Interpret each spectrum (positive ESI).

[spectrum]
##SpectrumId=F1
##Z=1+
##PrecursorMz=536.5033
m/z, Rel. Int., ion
252.2715, 235, 
262.2572, 114, 
264.2674, 999, C18H34N+
265.2704, 180, 
281.2885, 105, 
282.2799, 829, C18H36NO+
283.2817, 163, 
299.3100, 76, 
318.7949, 128, 
336.7999, 168, 
363.7872, 85, 
381.8016, 124, 
426.7972, 139, 
534.4874, 97, 
Result: Head-group and chain ions give ceramide: Cer 18:1;O2/16:1, C34H65NO3, [M+H]+. Double-bond positions are not determined. RT 11.0 min.

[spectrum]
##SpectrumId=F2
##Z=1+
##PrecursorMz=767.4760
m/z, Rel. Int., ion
121.1002, 58, C9H13+
195.0015, 999, C3H9NaO6P+
325.2098, 94, 
487.2294, 53, 
573.4783, 170, 
574.4937, 89, 
595.4745, 89, 
596.4679, 54, 
765.4564, 57, 
767.4756, 361, C40H73NaO10P+ (precursor)
Result: Ion C40H73NaO10P+, likely [M+Na]+ of C40H73O10P; structure open. Class: Glycerophospholipids. RT 11.0 min.

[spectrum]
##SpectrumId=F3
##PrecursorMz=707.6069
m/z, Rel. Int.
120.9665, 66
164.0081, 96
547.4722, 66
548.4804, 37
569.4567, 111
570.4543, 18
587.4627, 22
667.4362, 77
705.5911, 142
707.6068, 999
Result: Unassigned. RT 11.1 min.

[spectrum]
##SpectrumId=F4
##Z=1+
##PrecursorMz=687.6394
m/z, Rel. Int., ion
95.0846, 24, 
123.1174, 24, C9H15+
211.2023, 23, 
263.2397, 35, 
306.2777, 28, 
547.4727, 394, C32H64N2NaO3+ loss of C10H20
548.4774, 152, 
549.4814, 26, 
685.4385, 215, 
685.6284, 32, 
687.6390, 999, C42H84N2NaO3+ (precursor)
Result: Ion C42H84N2NaO3+, likely [M+Na]+ of C42H84N2O3; structure open. Class: Fatty Acyls. Another ion of the same compound would help confirm this. RT 11.3 min.

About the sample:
Source given for the study: food metagenome
Acquired on: maXis
Preparation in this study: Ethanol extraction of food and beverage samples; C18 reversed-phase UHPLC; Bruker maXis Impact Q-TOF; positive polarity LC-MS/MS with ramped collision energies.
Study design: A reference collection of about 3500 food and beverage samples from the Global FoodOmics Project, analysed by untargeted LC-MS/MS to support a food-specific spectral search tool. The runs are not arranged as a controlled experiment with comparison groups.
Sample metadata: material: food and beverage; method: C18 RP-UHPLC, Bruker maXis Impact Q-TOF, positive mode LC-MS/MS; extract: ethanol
Project: Global Foodomics dataset 3500
Accession: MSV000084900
